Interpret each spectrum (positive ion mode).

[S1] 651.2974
88.039 7 C3H6NO2+
120.081 73 C8H10N+
127.050 20 C5H7N2O2+
145.061 14 C5H9N2O3+
173.056 53 C6H9N2O4+
187.108 28 C8H15N2O3+
216.099 8 C8H14N3O4+
219.149 12 C13H19N2O+
231.062 10
265.155 29 C14H21N2O3+
270.072 10 C10H12N3O6+
288.083 100 C10H14N3O7+
323.135 9
341.146 18
342.130 7 C14H20N3O7+
359.156 40
387.151 27 C15H23N4O8+
390.130 9 C18H20N3O7+
435.151 7 C19H23N4O8+
489.201 7
506.226 10 C23H32N5O8+ loss of C6H11NO3
534.218 11 C24H32N5O9+ loss of C5H11NO2
Call: Likely formula C29H42N6O11 ([M+H]+, ion C29H43N6O11+). Observed at 2.6 min.

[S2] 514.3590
84.081 69 C5H10N+
86.097 51 C5H12N+
129.102 82 C6H13N2O+
153.103 15 C8H13N2O+
171.113 85 C8H15N2O2+
183.150 22 C10H19N2O+
185.165 49 C10H21N2O+
197.165 10 C11H21N2O+
210.160 5 C11H20N3O+
213.160 37 C11H21N2O2+
239.175 3
242.186 13 C12H24N3O2+
245.186 8 C12H25N2O3+
252.171 73 C13H22N3O2+
256.202 4
266.187 13 C14H24N3O2+
270.181 100 C13H24N3O3+
284.197 22 C14H26N3O3+
344.255 4
355.271 21 C18H35N4O3+ loss of C7H13NO3
383.265 43 C19H35N4O4+ loss of C6H13NO2
514.361 52 C25H48N5O6+ precursor
Call: Likely formula C25H47N5O6 ([M+H]+, ion C25H48N5O6+). Observed at 2.6 min.

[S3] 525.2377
84.045 3
84.081 2
86.097 9 C5H12N+
102.055 13 C4H8NO2+
104.053 100 C4H10NS+
120.081 18 C8H10N+
129.102 3
136.076 2
166.086 30 C9H12NO2+
167.082 10 C8H11N2O2+
173.129 7 C8H17N2O2+
183.113 5 C9H15N2O2+
185.092 8 C8H13N2O3+
201.123 58 C9H17N2O3+
229.119 91 C10H17N2O4+
232.096 3
233.095 6
249.123 4 C13H17N2O3+
261.091 3
280.102 4
297.127 55
360.160 4
Call: Likely formula C24H36N4O7S ([M+H]+, ion C24H37N4O7S+). Observed at 2.7 min.
Possible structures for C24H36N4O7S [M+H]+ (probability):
- CSCCC(NC(=O)C(CCC(=O)O)NC(=O)C(N)C(C)C)C(=O)NC(Cc1ccccc1)C(=O)O (in silico) 0.16
- none of these 0.84

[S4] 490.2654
84.081 4 C5H10N+
86.097 20 C5H12N+
104.053 4
120.081 12 C8H10N+
129.102 9 C6H13N2O+
141.102 5 C7H13N2O+
155.118 7 C8H15N2O+
183.113 4 C9H15N2O2+
183.859 2
200.139 24 C9H18N3O2+
212.102 2
217.134 3
227.118 3
228.135 6 C10H18N3O3+
231.098 5 C9H15N2O5+
245.128 2
254.131 2
255.113 3
263.139 100 C14H19N2O3+
279.172 3
300.136 2
342.145 4
Call: Likely formula C24H35N5O6 ([M+H]+, ion C24H36N5O6+). Observed at 2.7 min.
Possible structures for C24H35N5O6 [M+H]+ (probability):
- CCC(C)C(NC(=O)C(N)CC(N)=O)C(=O)N1CCCC1C(=O)NC(Cc1ccccc1)C(=O)O (in silico) 0.09
- CC(C)CC(NC(=O)C(N)CC(N)=O)C(=O)N1CCCC1C(=O)NC(Cc1ccccc1)C(=O)O (in silico) 0.04
- none of these 0.87

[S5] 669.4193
86.097 29 C5H12N+
148.060 5 C5H10NO4+
169.134 1
171.149 26 C9H19N2O+
183.149 85 C10H19N2O+
197.128 1
199.144 30 C10H19N2O2+
211.144 54 C11H19N2O2+
261.145 15 C11H21N2O5+
267.207 2
294.218 1
296.197 2
312.229 4
324.229 1
340.187 1
358.197 100 C16H28N3O6+
409.280 3
471.282 9 C22H39N4O7+ loss of C10H18N2O2
669.418 1 C32H57N6O9+ precursor
Call: Likely formula C32H56N6O9 ([M+H]+, ion C32H57N6O9+). Class: Carboxylic acids and derivatives. Observed at 2.7 min.

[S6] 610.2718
86.097 15 C5H12N+
102.055 5 C4H8NO2+
120.081 100 C8H10N+
126.055 12 C6H8NO2+
132.102 8 C6H14NO2+
136.076 6 C8H10NO+
144.065 4 C6H10NO3+
154.050 18 C7H8NO3+
155.081 7 C7H11N2O2+
171.076 12 C7H11N2O3+
189.087 53 C7H13N2O4+
201.123 6 C9H17N2O3+
217.081 70 C8H13N2O5+
235.108 22 C12H15N2O3+
247.130 12 C10H19N2O5+
263.103 45 C13H15N2O4+
268.168 6
319.129 4 C16H19N2O5+
364.151 11 C17H22N3O6+
394.198 15 C19H28N3O6+
479.173 5
Call: Likely formula C27H39N5O11 ([M+H]+, ion C27H40N5O11+). Observed at 2.7 min.

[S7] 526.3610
86.097 16 C5H12N+
120.081 5 C8H10N+
169.134 82 C9H17N2O+
171.149 11 C9H19N2O+
185.165 26 C10H21N2O+
187.108 4
197.129 65 C10H17N2O2+
199.145 10 C10H19N2O2+
201.124 2
213.160 23 C11H21N2O2+
215.139 100 C10H19N2O3+
229.155 4 C11H21N2O3+
231.171 11 C11H23N2O3+
296.197 14 C15H26N3O3+
310.215 2
312.230 3
314.208 6 C15H28N3O4+
328.223 52 C16H30N3O4+ loss of C10H18N2O2
395.266 6 C20H35N4O4+ loss of C6H13NO2
413.185 2
427.292 4
526.359 7 C26H48N5O6+ precursor
Call: Likely formula C26H47N5O6 ([M+H]+, ion C26H48N5O6+). Observed at 2.7 min.

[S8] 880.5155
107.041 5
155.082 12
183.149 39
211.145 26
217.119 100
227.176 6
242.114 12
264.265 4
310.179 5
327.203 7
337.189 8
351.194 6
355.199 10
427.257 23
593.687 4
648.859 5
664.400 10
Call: Unknown. Observed at 2.8 min.

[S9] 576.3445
86.097 100 C5H12N+
104.053 3
120.081 3
150.059 12 C5H12NO2S+
157.134 4 C8H17N2O+
173.129 7 C8H17N2O2+
185.129 4 C9H17N2O2+
185.166 2
197.129 3
199.181 47 C11H23N2O+
201.123 17 C9H17N2O3+
213.159 2
215.139 2
227.176 48 C12H23N2O2+
233.129 2
237.091 18
279.134 22 C14H19N2O4+
310.210 2
332.162 3
340.260 8 C18H34N3O3+
350.174 10 C14H28N3O5S+
427.292 5 C21H39N4O5+ loss of C5H11NO2S
Call: Likely formula C26H49N5O7S ([M+H]+, ion C26H50N5O7S+). Observed at 2.8 min.

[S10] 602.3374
84.045 3
86.097 100 C5H12N+
102.055 5 C4H8NO2+
129.066 7 C5H9N2O2+
129.102 4
132.102 7 C6H14NO2+
170.118 4
183.113 8 C9H15N2O2+
197.129 14 C10H17N2O2+
201.123 13 C9H17N2O3+
215.139 67 C10H19N2O3+
225.123 8 C11H17N2O3+
229.119 33 C10H17N2O4+
243.134 44 C11H19N2O4+
247.111 10
247.133 13 C15H19O3+
310.212 3
338.208 6 C17H28N3O4+
342.203 3
356.218 5 C17H30N3O5+
360.213 9 C16H30N3O6+
471.247 3
Call: Likely formula C27H47N5O10 ([M+H]+, ion C27H48N5O10+). Observed at 2.9 min.

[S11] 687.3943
86.097 53 C5H12N+
102.055 8 C4H8NO2+
171.149 52 C9H19N2O+
187.107 9 C8H15N2O3+
197.128 21 C10H17N2O2+
199.144 39 C10H19N2O2+
201.086 6 C8H13N2O4+
201.123 35 C9H17N2O3+
215.103 12
215.139 14 C10H19N2O3+
225.124 7 C11H17N2O3+
229.119 100 C10H17N2O4+
243.134 16 C11H19N2O4+
247.130 11
300.195 7
314.171 12 C14H24N3O5+
328.187 85 C15H26N3O5+
342.203 9 C16H28N3O5+
427.255 14
443.215 11 C19H31N4O8+
457.228 11 C20H33N4O8+
556.295 12
Call: Likely formula C31H54N6O11 ([M+H]+, ion C31H55N6O11+). Observed at 2.9 min.

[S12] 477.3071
86.097 93 C5H12N+
88.023 3
107.103 3
110.071 4
113.042 3
120.081 34 C8H10N+
166.086 27 C9H12NO2+
169.135 4
171.150 7 C9H19N2O+
185.165 100 C10H21N2O+
199.145 4 C10H19N2O2+
213.160 84 C11H21N2O2+
219.149 5 C13H19N2O+
265.155 78 C14H21N2O3+
312.229 11 C16H30N3O3+ loss of C9H11NO2
364.225 11
477.306 14 C25H41N4O5+ precursor
Call: Likely formula C25H40N4O5 ([M+H]+, ion C25H41N4O5+). Observed at 3.0 min.
Possible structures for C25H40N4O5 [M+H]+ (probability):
- CC(C)CC(N)C(=O)NC(C(=O)NC(C(=O)NC(Cc1ccccc1)C(=O)O)C(C)C)C(C)C (in silico) 0.11
- CCC(C)C(N)C(=O)NC(C(=O)NC(C(=O)NC(Cc1ccccc1)C(=O)O)C(C)C)C(C)C (in silico) 0.07
- none of these 0.82

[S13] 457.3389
86.097 100 C5H12N+
129.102 1
132.102 3
185.165 34 C10H21N2O+
199.181 22 C11H23N2O+
213.160 31 C11H21N2O2+
227.176 15 C12H23N2O2+
231.171 13 C11H23N2O3+
245.186 25 C12H25N2O3+
281.223 1
326.245 6 C17H32N3O3+ loss of C6H13NO2
Call: Likely formula C23H44N4O5 ([M+H]+, ion C23H45N4O5+). Observed at 3.0 min.

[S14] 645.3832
86.097 37 C5H12N+
101.071 7 C4H9N2O+
132.102 8 C6H14NO2+
143.118 4
159.077 4
183.113 5 C9H15N2O2+
187.072 7 C7H11N2O4+
187.144 100 C9H19N2O2+
199.181 3
201.124 10 C9H17N2O3+
203.139 13 C9H19N2O3+
215.139 47 C10H19N2O3+
229.119 21 C10H17N2O4+
270.108 4
300.157 12 C13H22N3O5+
328.223 5 C16H30N3O4+
383.191 5
431.251 7 C19H35N4O7+
443.251 6 C20H35N4O7+
486.290 4
496.278 6 C23H38N5O7+ loss of C6H15NO3
514.286 4 C23H40N5O8+ loss of C6H13NO2
Call: Likely formula C29H52N6O10 ([M+H]+, ion C29H53N6O10+). Observed at 3.0 min.

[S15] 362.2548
81.070 4
83.086 5 C6H11+
86.097 5 C5H12N+
88.039 12 C3H6NO2+
95.086 6 C7H11+
97.101 3
106.050 100 C3H8NO3+
107.086 3
109.101 5 C8H13+
121.101 3
123.117 3
129.102 3
133.101 3
147.117 5 C11H15+
203.180 6 C15H23+ loss of C3H13NO6
221.190 5 C15H25O+ loss of C3H11NO5
270.169 2
280.228 3
300.215 3
308.222 5 C18H30NO3+ loss of 3 H2O
326.233 22 C18H32NO4+ loss of 2 H2O
344.243 4 C18H34NO5+ loss of H2O
Call: Likely formula C18H35NO6 ([M+H]+, ion C18H36NO6+). Observed at 3.2 min.

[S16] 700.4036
86.097 78 C5H12N+
125.925 4
130.050 6 C5H8NO3+
147.076 4 C5H11N2O3+
183.149 15 C10H19N2O+
195.076 9 C9H11N2O3+
211.144 16 C11H19N2O2+
212.103 28 C9H14N3O3+
220.145 8 C12H18N3O+
228.133 3
262.157 4
263.139 21 C14H19N2O3+
266.151 24 C13H20N3O3+
297.192 9
307.176 11
308.161 47
325.187 100
394.742 3
410.277 6
421.243 9
438.271 32 C21H36N5O5+
638.380 4
Call: Likely formula C35H53N7O8 ([M+H]+, ion C35H54N7O8+). Observed at 3.2 min.

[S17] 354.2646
81.070 15 C6H9+
84.081 5 C5H10N+
86.097 8 C5H12N+
90.055 100 C3H8NO2+
93.070 9 C7H9+
95.086 19 C7H11+
106.050 20 C3H8NO3+
107.086 10 C8H11+
109.101 12 C8H13+
121.101 8 C9H13+
133.101 6 C10H13+
135.117 5 C10H15+
147.117 6 C11H15+
149.133 9 C11H17+
159.118 7 C12H15+ loss of C8H21NO4
163.149 11 C12H19+ loss of C8H17NO4
173.133 16 C13H17+ loss of C7H19NO4
191.143 5 C13H19O+ loss of C7H17NO3
229.196 7 C17H25+ loss of C3H11NO4
247.206 9 C17H27O+ loss of C3H9NO3
290.247 5 C19H32NO+ loss of CH2O2 + H2O
336.254 13 C20H34NO3+ loss of H2O
Call: Likely formula C20H35NO4 ([M+H]+, ion C20H36NO4+). Observed at 3.8 min.

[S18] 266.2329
84.081 22
86.097 18
97.101 5 C7H13+ loss of C6H19NO4
101.096 6 C6H13O+ loss of C7H19NO3
110.072 6
115.112 100 C7H15O+ loss of C6H17NO3
117.091 33 C6H13O2+ loss of C7H19NO2
129.102 8
130.106 4
173.154 90 C10H21O2+ loss of C3H11NO2
196.829 5
249.206 65 C13H29O4+ loss of NH3
Call: Ion formula C13H32NO4+; adduct and structure open. Observed at 4.0 min.

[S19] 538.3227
81.034 6 C5H5O+
83.086 5 C6H11+
85.029 43 C4H5O2+
95.086 4
97.028 18 C5H5O2+
97.102 4 C7H13+
99.044 4
101.023 100 C4H5O3+
109.028 21 C6H5O2+
119.034 42 C4H7O4+
127.039 45 C6H7O3+
135.117 5 C10H15+
139.112 4
145.050 37 C6H9O4+
149.133 7 C11H17+
153.128 4
167.143 4
205.195 21 C15H25+
223.206 27 C15H27O+
241.217 58 C15H29O2+
245.066 17 C10H13O7+
263.076 23 C10H15O8+
Call: Likely formula C25H44O11 ([M+NH4]+, ion C25H48NO11+). Observed at 4.2 min.

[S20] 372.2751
81.070 6 C6H9+
83.086 4 C6H11+
88.039 13 C3H6NO2+
93.070 2 C7H9+
95.085 10 C7H11+
97.065 3 C6H9O+
97.101 2 C7H13+
102.055 3
106.050 100 C3H8NO3+
107.086 3 C8H11+
109.101 9 C8H13+
120.066 9
121.102 2 C9H13+
123.117 3 C9H15+
133.101 3 C10H13+
149.132 3 C11H17+
161.133 4 C12H17+
175.148 7 C13H19+ loss of C7H19NO5
231.210 2
249.222 2 C17H29O+ loss of C3H9NO4
336.252 4 C20H34NO3+ loss of 2 H2O
354.264 24 C20H36NO4+ loss of H2O
Call: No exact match. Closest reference: 3-hydroxyhexadecanoyl serine, CCCCCCCCCCCCCC(O)CC(=O)NC(CO)C(=O)O ([M+H]+ 360.2744), shifted by +12.0000 (+C). Ion C20H38NO5+, neutral C20H37NO5. The formula is firmer than the structure. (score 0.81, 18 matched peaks). Observed at 4.5 min.

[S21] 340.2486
79.054 3 C6H7+
81.070 13 C6H9+
83.086 4 C6H11+
84.086 3
88.039 13 C3H6NO2+
91.054 3 C7H7+
93.070 4 C7H9+
95.086 18 C7H11+
97.101 3 C7H13+
106.050 100 C3H8NO3+
109.101 7 C8H13+
119.086 3 C9H11+
121.101 7 C9H13+
123.117 3 C9H15+
133.101 5 C10H13+
135.117 7 C10H15+
149.133 3 C11H17+ loss of C8H17NO4
161.133 11 C12H17+ loss of C7H17NO4
217.195 8 C16H25+ loss of C3H9NO4
294.243 5
322.237 8 C19H32NO3+ loss of H2O
340.250 6 C19H34NO4+ precursor
Call: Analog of FA 15:1 amide of serine; mass difference +12.0000, +C. Likely C19H33NO4, observed as [M+H]+. The formula is firmer than the structure. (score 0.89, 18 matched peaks). Observed at 4.6 min.

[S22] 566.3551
81.070 4 C6H9+
83.086 6 C6H11+
85.029 56 C4H5O2+
85.101 5 C6H13+
95.085 6 C7H11+
97.028 20 C5H5O2+
97.102 6 C7H13+
101.023 100 C4H5O3+
109.028 22 C6H5O2+
119.034 45 C4H7O4+
127.039 52 C6H7O3+
135.117 8 C10H15+
145.050 43 C6H9O4+
149.133 5 C11H17+
153.127 7 C10H17O+
163.148 6 C12H19+
213.186 5 C13H25O2+
233.227 15 C17H29+
245.066 19 C10H13O7+
251.237 34 C17H31O+
263.076 23 C10H15O8+
269.247 58 C17H33O2+
Call: Likely formula C27H48O11 ([M+NH4]+, ion C27H52NO11+). Observed at 4.6 min.

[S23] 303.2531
75.044 4 C3H7O2+
81.070 54 C6H9+
83.086 31 C6H11+
85.101 37 C6H13+
89.096 5
90.977 8
95.086 69 C7H11+
97.101 65 C7H13+
101.099 4
103.959 4
109.101 38 C8H13+ loss of C9H22O4
110.962 4
111.117 30 C8H15+ loss of C9H20O4
123.117 31 C9H15+ loss of C8H20O4
137.132 21 C10H17+ loss of C7H18O4
137.861 4
187.880 4
193.195 8 C14H25+ loss of C3H10O4
211.205 5
229.217 8 C14H29O2+ loss of C3H6O2
262.138 5
285.243 100 C17H33O3+ loss of H2O
Call: C17H34O4, [M+H]+: MG 14:0 or an isomer (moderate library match). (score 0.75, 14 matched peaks). Observed at 4.7 min.

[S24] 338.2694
81.070 9 C6H9+
83.086 8 C6H11+
90.055 100 C3H8NO2+
93.070 6 C7H9+
95.086 14 C7H11+
97.065 3
97.101 4
99.089 3
106.023 3
107.086 3
109.101 10 C8H13+
120.081 5 C8H10N+
123.117 5 C9H15+
129.102 3
133.101 3
135.117 6 C10H15+
149.133 4 C11H17+ loss of C9H19NO3
161.133 6 C12H17+ loss of C8H19NO3
175.148 3
249.220 3
338.269 33 C20H36NO3+ precursor
Call: Ion formula C20H36NO3+; adduct and structure open. Class: Carboxylic acids and derivatives. Observed at 4.7 min.

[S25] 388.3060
81.070 1
83.086 1
95.086 2
102.055 33 C4H8NO2+
120.066 100 C4H10NO3+
306.279 1
324.290 1
352.285 6 C21H38NO3+ loss of 2 H2O
370.296 13 C21H40NO4+ loss of H2O
Call: Likely formula C21H41NO5 ([M+H]+, ion C21H42NO5+). Observed at 4.8 min.

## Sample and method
Organism or sample type: Bacillus subtilis
Mass spectrometer: Q Exactive
Preparation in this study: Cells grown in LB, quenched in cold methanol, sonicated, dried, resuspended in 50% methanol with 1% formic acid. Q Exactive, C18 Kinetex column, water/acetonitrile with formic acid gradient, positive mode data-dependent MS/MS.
Project: Bacillus-Fungus interaction IV
